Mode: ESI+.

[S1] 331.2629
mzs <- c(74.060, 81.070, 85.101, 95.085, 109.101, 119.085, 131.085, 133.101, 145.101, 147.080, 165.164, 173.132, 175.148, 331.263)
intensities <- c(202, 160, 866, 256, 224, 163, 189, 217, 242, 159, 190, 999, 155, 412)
assignment <- c(NA, "C6H9+", "C6H13+", "C7H11+", "C8H13+", "C9H11+", "C10H11+", "C10H13+", "C11H13+", "C10H11O+", "C12H21+", "C13H17+", "C13H19+", "C22H35O2+ precursor")
-> Ion formula C22H35O2+; adduct and structure open. Confidence 0.99. tR 369 s.

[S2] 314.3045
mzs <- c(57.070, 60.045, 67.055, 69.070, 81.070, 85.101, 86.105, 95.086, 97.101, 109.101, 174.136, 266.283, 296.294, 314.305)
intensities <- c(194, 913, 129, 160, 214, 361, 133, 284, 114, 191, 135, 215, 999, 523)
assignment <- c("C4H9+", "C2H6NO+", "C5H7+", "C5H9+", "C6H9+", "C6H13+", NA, "C7H11+", "C7H13+", "C8H13+", NA, "C18H36N+", "C19H38NO+", "C19H40NO2+ precursor")
-> Likely formula C19H39NO2 ([M+H]+, ion C19H40NO2+). Confidence 0.82. tR 370 s.

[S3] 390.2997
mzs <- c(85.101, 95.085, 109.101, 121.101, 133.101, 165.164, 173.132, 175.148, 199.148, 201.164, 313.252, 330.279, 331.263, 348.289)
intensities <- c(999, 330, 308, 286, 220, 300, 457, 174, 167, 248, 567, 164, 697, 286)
assignment <- c("C6H13+", "C7H11+", "C8H13+", "C9H13+", "C10H13+", "C12H21+", "C13H17+", "C13H19+", "C15H19+", "C15H21+", "C22H33O+", "C22H36NO+", "C22H35O2+", "C22H38NO2+")
-> Ion formula C24H40NO3+; adduct and structure open. Confidence 1.00. tR 370 s.

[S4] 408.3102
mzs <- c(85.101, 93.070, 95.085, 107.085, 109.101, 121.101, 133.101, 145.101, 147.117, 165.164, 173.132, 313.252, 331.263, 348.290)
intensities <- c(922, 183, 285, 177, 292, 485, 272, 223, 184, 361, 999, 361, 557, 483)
assignment <- c("C6H13+", "C7H9+", "C7H11+", "C8H11+", "C8H13+", "C9H13+", "C10H13+", "C11H13+", "C11H15+", "C12H21+", "C13H17+", "C22H33O+", "C22H35O2+", "C22H38NO2+")
-> Ion formula C24H42NO4+; adduct and structure open. Confidence 0.99. tR 370 s.

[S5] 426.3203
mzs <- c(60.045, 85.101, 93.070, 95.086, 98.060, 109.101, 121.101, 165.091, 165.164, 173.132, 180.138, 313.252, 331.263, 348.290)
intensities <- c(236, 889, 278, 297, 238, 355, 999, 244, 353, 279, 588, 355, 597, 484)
assignment <- c("C2H6NO+", "C6H13+", "C7H9+", "C7H11+", "C5H8NO+", "C8H13+", "C9H13+", "C10H13O2+", "C12H21+", "C13H17+", "C11H18NO+", "C22H33O+", "C22H35O2+", "C22H38NO2+")
-> Best ion formula, uncertain: C24H44NO5+. Confidence 0.84. tR 371 s.

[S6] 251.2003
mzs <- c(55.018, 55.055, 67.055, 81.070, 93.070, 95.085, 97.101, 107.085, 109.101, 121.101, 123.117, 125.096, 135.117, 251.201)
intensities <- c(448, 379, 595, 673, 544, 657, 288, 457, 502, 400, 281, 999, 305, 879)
assignment <- c("C3H3O+", "C4H7+", "C5H7+", "C6H9+", "C7H9+", "C7H11+", "C7H13+", "C8H11+", "C8H13+", "C9H13+", "C9H15+", "C8H13O+", "C10H15+", "C16H27O2+ precursor")
-> Ion formula C16H27O2+; adduct and structure open. Confidence 1.00. tR 371 s.

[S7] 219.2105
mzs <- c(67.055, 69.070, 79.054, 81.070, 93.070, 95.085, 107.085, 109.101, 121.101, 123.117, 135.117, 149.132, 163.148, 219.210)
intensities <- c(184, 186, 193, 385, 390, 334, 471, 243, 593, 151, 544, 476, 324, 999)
assignment <- c("C5H7+", "C5H9+", "C6H7+", "C6H9+", "C7H9+", "C7H11+", "C8H11+", "C8H13+", "C9H13+", "C9H15+", "C10H15+", "C11H17+", "C12H19+", "C16H27+ precursor")
-> Ion formula C16H27+; adduct and structure open. Confidence 1.00. tR 372 s.

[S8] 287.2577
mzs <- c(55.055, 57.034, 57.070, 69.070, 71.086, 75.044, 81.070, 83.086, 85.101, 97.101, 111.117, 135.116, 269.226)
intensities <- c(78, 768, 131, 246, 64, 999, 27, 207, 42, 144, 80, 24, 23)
assignment <- c("C4H7+", "C3H5O+", "C4H9+", "C5H9+", "C5H11+", "C3H7O2+", NA, "C6H11+", "C6H13+", "C7H13+", "C8H15+", NA, NA)
-> Likely formula C17H34O3 ([M+H]+, ion C17H35O3+). Confidence 0.98. tR 373 s.

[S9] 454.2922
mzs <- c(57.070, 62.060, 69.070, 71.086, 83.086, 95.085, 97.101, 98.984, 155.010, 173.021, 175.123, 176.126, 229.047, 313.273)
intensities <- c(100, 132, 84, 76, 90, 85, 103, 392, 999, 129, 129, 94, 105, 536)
assignment <- c("C4H9+", "C2H8NO+", "C5H9+", "C5H11+", "C6H11+", "C7H11+", "C7H13+", "H4O4P+", "C3H8O5P+", "C3H10O6P+", NA, NA, "C6H14O7P+", "C19H37O3+")
-> Level 3: LPE 16:0 | C21H44NO7P | [M+H]+. Branching and the place of the chain on the backbone are not determined. tR 373 s.

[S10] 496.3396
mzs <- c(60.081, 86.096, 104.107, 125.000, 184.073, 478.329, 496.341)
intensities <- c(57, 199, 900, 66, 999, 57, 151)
assignment <- c("C3H10N+", "C5H12N+", "C5H14NO+", "C2H6O4P+", "C5H15NO4P+", "C24H49NO6P+", "C24H51NO7P+ precursor")
-> lysophosphatidylcholine; LPC 16:0; C24H50NO7P; [M+H]+. The spectrum gives chain length, not branching or attachment site. tR 376 s.

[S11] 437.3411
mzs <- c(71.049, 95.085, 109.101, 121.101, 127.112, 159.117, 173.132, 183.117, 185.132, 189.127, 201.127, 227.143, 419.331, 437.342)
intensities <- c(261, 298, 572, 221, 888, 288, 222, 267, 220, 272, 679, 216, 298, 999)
assignment <- c("C4H7O+", "C7H11+", "C8H13+", "C9H13+", "C8H15O+", "C12H15+", "C13H17+", "C14H15+", "C14H17+", "C13H17O+", "C14H17O+", "C16H19O+", "C30H43O+", "C30H45O2+ precursor")
-> Ion formula C30H45O2+; adduct and structure open. Confidence 1.00. tR 376 s.

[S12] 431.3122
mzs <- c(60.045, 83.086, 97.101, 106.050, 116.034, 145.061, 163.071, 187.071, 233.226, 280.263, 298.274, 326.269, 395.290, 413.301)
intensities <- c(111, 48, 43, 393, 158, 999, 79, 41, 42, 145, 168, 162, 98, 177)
assignment <- c("C2H6NO+", "C6H11+", "C7H13+", "C3H8NO3+", "C4H6NO3+", "C5H9N2O3+", "C5H11N2O4+", "C7H11N2O4+", "C17H29+", "C18H34NO+", "C18H36NO2+", "C19H36NO3+", "C22H39N2O4+", "C22H41N2O5+")
-> Likely formula C22H42N2O6 ([M+H]+, ion C22H43N2O6+). Confidence 0.99. tR 377 s.
Ranked candidates for C22H42N2O6 [M+H]+: 0.30 N-3-hydroxy-13-methyl-hexadecanoyl glycyl-serine, CC(C)CCCCCCCCCCCC(O)CC(=O)NCC(=O)NC(CO)C(=O)O | 0.03 CCCCCCCCCCCCCCC(O)CC(=O)NCC(=O)NC(CO)C(=O)O (in silico) | 0.03 CCCC(C)CCCCCCCCCC(O)CC(=O)NCC(=O)NC(CO)C(=O)O | 0.64 other

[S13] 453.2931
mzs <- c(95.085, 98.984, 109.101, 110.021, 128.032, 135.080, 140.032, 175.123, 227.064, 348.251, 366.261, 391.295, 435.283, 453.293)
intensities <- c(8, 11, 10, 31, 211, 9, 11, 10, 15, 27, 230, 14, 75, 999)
assignment <- c(NA, NA, "C8H13+", "C3H5NNaO2+", "C3H7NNaO3+", NA, "C4H7NNaO3+", "C11H15N2+", "C7H12N2NaO5+", "C19H35NNaO3+", "C19H37NNaO4+", NA, "C22H40N2NaO5+", "C22H42N2NaO6+ precursor")
-> Likely formula C22H42N2O6 ([M+Na]+, ion C22H42N2NaO6+). Class: Carboxylic acids and derivatives. Confidence 1.00. tR 377 s.
Ranked candidates for C22H42N2O6 [M+Na]+: 0.44 N-3-hydroxy-13-methyl-hexadecanoyl glycyl-serine, CC(C)CCCCCCCCCCCC(O)CC(=O)NCC(=O)NC(CO)C(=O)O | 0.05 CCCCCCCCCCCCCCC(O)CC(=O)NCC(=O)NC(CO)C(=O)O (in silico) | 0.51 other

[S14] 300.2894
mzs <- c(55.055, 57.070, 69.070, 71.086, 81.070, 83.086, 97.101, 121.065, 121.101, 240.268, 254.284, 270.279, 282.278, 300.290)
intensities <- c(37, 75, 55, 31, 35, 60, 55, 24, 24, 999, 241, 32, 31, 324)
assignment <- c(NA, "C4H9+", "C5H9+", NA, NA, "C6H11+", "C7H13+", NA, NA, "C16H34N+", "C17H36N+", NA, NA, "C18H38NO2+ precursor")
-> Likely formula C18H37NO2 ([M+H]+, ion C18H38NO2+). Confidence 0.93. tR 379 s.

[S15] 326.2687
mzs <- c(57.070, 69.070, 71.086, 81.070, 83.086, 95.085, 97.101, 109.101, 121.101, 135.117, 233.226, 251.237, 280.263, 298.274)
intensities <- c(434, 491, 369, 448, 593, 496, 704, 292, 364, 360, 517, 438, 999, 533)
assignment <- c("C4H9+", "C5H9+", "C5H11+", "C6H9+", "C6H11+", "C7H11+", "C7H13+", "C8H13+", "C9H13+", "C10H15+", "C17H29+", "C17H31O+", "C18H34NO+", "C18H36NO2+")
-> Ion formula C19H36NO3+; adduct and structure open. Class: Carboxylic acids and derivatives. Confidence 1.00. tR 379 s.

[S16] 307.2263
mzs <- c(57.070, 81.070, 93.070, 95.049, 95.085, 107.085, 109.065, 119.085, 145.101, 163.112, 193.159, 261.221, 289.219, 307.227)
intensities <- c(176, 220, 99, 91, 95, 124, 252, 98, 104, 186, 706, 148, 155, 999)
assignment <- c("C4H9+", "C6H9+", "C7H9+", "C6H7O+", "C7H11+", "C8H11+", "C7H9O+", "C9H11+", "C11H13+", "C11H15O+", "C13H21O+", "C18H29O+", NA, "C19H31O3+ precursor")
-> Ion formula C19H31O3+; adduct and structure open. Confidence 1.00. tR 379 s.

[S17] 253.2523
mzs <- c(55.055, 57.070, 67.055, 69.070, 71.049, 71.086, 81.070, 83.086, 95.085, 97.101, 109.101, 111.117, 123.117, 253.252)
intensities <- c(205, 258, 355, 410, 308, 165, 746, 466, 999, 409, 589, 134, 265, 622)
assignment <- c("C4H7+", "C4H9+", "C5H7+", "C5H9+", "C4H7O+", "C5H11+", "C6H9+", "C6H11+", "C7H11+", "C7H13+", "C8H13+", "C8H15+", "C9H15+", "C17H33O+ precursor")
-> Ion formula C17H33O+; adduct and structure open. Confidence 1.00. tR 380 s.

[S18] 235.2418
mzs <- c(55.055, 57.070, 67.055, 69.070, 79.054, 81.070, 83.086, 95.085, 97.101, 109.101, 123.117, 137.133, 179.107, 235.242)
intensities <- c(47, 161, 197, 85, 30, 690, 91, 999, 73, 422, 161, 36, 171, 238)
assignment <- c("C4H7+", "C4H9+", "C5H7+", "C5H9+", NA, "C6H9+", "C6H11+", "C7H11+", "C7H13+", "C8H13+", "C9H15+", NA, NA, "C17H31+ precursor")
-> Ion formula C17H31+; adduct and structure open. Confidence 1.00. tR 380 s.
Ranked candidates: 0.10 heptadeca-8,10-dien-7-ol, CCCCCCC=CC=CC(O)CCCCCC as [M+H-H2O]+ | 0.10 heptadeca-9,11-dien-8-ol, CCCCCC=CC=CC(O)CCCCCCC as [M+H-H2O]+ | 0.10 heptadeca-7,9-dien-6-ol, CCCCCCCC=CC=CC(O)CCCCC as [M+H-H2O]+ | 0.08 3Z,6Z,9Z-Heptadecatriene, CCC=CCC=CCC=CCCCCCCC as [M+H]+ | 0.62 other

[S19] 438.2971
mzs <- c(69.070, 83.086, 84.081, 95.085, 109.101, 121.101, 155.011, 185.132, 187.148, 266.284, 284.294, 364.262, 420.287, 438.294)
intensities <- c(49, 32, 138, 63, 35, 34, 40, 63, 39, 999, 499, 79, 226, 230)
assignment <- c(NA, "C6H11+", "C5H10N+", "C7H11+", NA, NA, "C3H8O5P+", NA, NA, "C18H36N+", "C18H38NO+", "C18H39NO4P+", "C21H43NO5P+", "C21H45NO6P+ precursor")
-> Level 3: C21H44NO6P | [M+H]+ | LPE O-16:1 or isomer. tR 381 s.

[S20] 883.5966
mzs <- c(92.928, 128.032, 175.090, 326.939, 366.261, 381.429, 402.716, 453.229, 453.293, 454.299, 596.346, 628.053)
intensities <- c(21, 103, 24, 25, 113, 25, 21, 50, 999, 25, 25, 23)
assignment <- c(NA, "C3H7NNaO3+", NA, NA, NA, NA, NA, NA, NA, NA, NA, NA)
-> Likely formula C22H42N2O6 ([2M+Na]+, ion C44H84N4NaO12+). Another ion of the same compound would help confirm this. Confidence 0.91. tR 381 s.

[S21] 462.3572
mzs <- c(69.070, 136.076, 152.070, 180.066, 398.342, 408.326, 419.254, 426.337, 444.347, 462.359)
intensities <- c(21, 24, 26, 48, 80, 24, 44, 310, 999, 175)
assignment <- c(NA, NA, NA, "C9H10NO3+", "C27H44NO+", NA, NA, "C28H44NO2+", "C28H46NO3+", "C28H48NO4+ precursor")
-> Ion formula C28H48NO4+; adduct and structure open. Confidence 0.99. tR 382 s.

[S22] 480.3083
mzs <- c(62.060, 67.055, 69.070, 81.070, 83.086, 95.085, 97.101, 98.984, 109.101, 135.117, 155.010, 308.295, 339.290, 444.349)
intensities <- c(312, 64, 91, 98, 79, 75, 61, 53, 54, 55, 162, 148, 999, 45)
assignment <- c("C2H8NO+", "C5H7+", "C5H9+", "C6H9+", "C6H11+", "C7H11+", "C7H13+", "H4O4P+", "C8H13+", "C10H15+", "C3H8O5P+", "C20H38NO+", "C21H39O3+", NA)
-> Lipid: LPE 18:1 (C23H46NO7P, [M+H]+). The chain is known only by its carbons and double bonds. tR 382 s.

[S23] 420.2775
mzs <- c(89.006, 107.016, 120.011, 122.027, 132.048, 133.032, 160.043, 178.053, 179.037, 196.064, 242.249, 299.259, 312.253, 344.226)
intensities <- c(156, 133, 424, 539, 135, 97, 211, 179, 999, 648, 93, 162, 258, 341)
assignment <- c("C3H5OS+", "C3H7O2S+", "C3H6NO2S+", "C3H8NO2S+", "C5H10NOS+", "C5H9O2S+", "C6H10NO2S+", "C6H12NO3S+", "C6H11O4S+", "C6H14NO4S+", "C15H32NO+", "C18H35O3+", "C18H34NO3+", "C18H34NO3S+")
-> Likely formula C21H41NO5S ([M+H]+, ion C21H42NO5S+). Class: Carboxylic acids and derivatives. Confidence 0.93. tR 383 s.
Ranked candidates for C21H41NO5S [M+H]+: 0.23 CCCCCCCCCCCCCCC(=O)NC(CSCC(O)CO)C(=O)O (in silico) | 0.77 other

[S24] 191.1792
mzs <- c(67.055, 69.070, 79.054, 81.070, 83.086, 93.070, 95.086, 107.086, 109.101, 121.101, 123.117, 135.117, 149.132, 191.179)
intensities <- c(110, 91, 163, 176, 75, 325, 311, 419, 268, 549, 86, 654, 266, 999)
assignment <- c("C5H7+", "C5H9+", "C6H7+", "C6H9+", "C6H11+", "C7H9+", "C7H11+", "C8H11+", "C8H13+", "C9H13+", "C9H15+", "C10H15+", "C11H17+", "C14H23+ precursor")
-> Ion formula C14H23+; adduct and structure open. Confidence 1.00. tR 384 s.

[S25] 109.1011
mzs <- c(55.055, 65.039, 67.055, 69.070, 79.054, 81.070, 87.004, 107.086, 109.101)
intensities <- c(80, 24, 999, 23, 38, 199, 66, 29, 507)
assignment <- c("C4H7+", NA, "C5H7+", NA, NA, "C6H9+", NA, NA, "C8H13+ precursor")
-> Ion formula C8H13+; adduct and structure open. Confidence 1.00. tR 384 s.

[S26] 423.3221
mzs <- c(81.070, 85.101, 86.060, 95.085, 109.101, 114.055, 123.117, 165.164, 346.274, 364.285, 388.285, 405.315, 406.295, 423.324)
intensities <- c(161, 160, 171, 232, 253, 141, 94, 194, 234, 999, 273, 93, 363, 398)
assignment <- c("C6H9+", "C6H13+", "C4H8NO+", "C7H11+", "C8H13+", "C5H8NO2+", "C9H15+", "C12H21+", "C22H36NO2+", "C22H38NO3+", "C24H38NO3+", NA, "C24H40NO4+", "C24H43N2O4+ precursor")
-> Likely formula C24H39NO4 ([M+NH4]+, ion C24H43N2O4+). Confidence 0.83. tR 385 s.

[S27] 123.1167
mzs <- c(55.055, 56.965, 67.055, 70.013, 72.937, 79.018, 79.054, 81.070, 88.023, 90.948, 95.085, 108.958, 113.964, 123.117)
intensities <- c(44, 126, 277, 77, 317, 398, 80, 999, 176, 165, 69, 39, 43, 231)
assignment <- c("C4H7+", NA, "C5H7+", NA, NA, NA, "C6H7+", "C6H9+", NA, NA, "C7H11+", NA, NA, "C9H15+ precursor")
-> Ion formula C9H15+; adduct and structure open. Confidence 1.00. tR 385 s.

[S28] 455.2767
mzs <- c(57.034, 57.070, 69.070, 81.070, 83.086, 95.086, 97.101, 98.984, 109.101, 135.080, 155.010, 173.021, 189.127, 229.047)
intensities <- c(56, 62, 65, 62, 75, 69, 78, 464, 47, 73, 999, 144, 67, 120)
assignment <- c("C3H5O+", "C4H9+", "C5H9+", "C6H9+", "C6H11+", "C7H11+", "C7H13+", "H4O4P+", "C8H13+", "C9H11O+", "C3H8O5P+", "C3H10O6P+", "C13H17O+", "C6H14O7P+")
-> Ion formula C21H44O8P+; adduct and structure open. Confidence 0.98. tR 386 s.

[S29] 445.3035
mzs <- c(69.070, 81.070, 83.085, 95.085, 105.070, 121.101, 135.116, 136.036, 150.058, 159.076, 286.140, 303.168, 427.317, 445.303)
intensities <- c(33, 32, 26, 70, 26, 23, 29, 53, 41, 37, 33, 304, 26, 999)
assignment <- c("C5H9+", "C6H9+", "C6H11+", "C7H11+", "C8H9+", "C9H13+", "C10H15+", "C5H7NNaO2+", NA, "C6H11N2O3+", NA, "C15H24N2NaO3+", NA, "C24H42N2NaO4+ precursor")
-> Ion formula C24H42N2NaO4+; adduct and structure open. Another ion of the same compound would help confirm this. Confidence 0.93. tR 387 s.

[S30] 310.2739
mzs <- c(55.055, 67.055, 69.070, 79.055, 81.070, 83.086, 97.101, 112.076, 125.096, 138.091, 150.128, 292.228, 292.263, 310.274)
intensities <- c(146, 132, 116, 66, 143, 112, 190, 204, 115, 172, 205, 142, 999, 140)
assignment <- c("C4H7+", "C5H7+", "C5H9+", "C6H7+", "C6H9+", "C6H11+", "C7H13+", "C6H10NO+", "C8H13O+", "C8H12NO+", "C10H16N+", NA, "C19H34NO+", "C19H36NO2+ precursor")
-> Ion formula C19H36NO2+; adduct and structure open. Confidence 0.99. tR 388 s.

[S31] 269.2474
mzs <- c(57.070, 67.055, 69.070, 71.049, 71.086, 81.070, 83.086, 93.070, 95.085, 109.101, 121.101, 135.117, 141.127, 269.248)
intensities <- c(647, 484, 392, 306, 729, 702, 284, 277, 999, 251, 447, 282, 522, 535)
assignment <- c("C4H9+", "C5H7+", "C5H9+", "C4H7O+", "C5H11+", "C6H9+", "C6H11+", "C7H9+", "C7H11+", "C8H13+", "C9H13+", "C10H15+", "C9H17O+", "C17H33O2+ precursor")
-> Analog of FA 14:1; mass difference +42.0470, +C3H6. (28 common, 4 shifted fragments) That gives C17H32O2 ([M+H]+). Probably C3H6 more (longer chain); the site is not known. The link is tentative. tR 388 s.

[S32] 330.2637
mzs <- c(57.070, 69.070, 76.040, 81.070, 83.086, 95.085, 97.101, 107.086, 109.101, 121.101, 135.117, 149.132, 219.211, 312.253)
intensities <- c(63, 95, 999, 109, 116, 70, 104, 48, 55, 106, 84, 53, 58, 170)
assignment <- c("C4H9+", "C5H9+", "C2H6NO2+", "C6H9+", "C6H11+", "C7H11+", "C7H13+", "C8H11+", "C8H13+", "C9H13+", "C10H15+", "C11H17+", "C16H27+", "C18H34NO3+")
-> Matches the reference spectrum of 3-hydroxyhexadecanoyl glycine. Formula C18H35NO4, ion [M+H]+, structure CCCCCCCCCCCCCC(O)CC(=O)NCC(=O)O. Chain, branch and double-bond positions are not determined. tR 389 s.

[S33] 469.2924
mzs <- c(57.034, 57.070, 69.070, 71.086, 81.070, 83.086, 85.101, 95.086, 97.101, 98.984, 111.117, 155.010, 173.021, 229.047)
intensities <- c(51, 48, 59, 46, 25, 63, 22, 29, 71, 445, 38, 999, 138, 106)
assignment <- c("C3H5O+", "C4H9+", "C5H9+", "C5H11+", NA, "C6H11+", NA, NA, "C7H13+", "H4O4P+", NA, "C3H8O5P+", "C3H10O6P+", "C6H14O7P+")
-> [M+H]+ of LPG O-16:1, C22H45O8P. Confidence 0.93. tR 389 s.

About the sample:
Source given for the study: environmental samples
Acquired on: Q Exactive
This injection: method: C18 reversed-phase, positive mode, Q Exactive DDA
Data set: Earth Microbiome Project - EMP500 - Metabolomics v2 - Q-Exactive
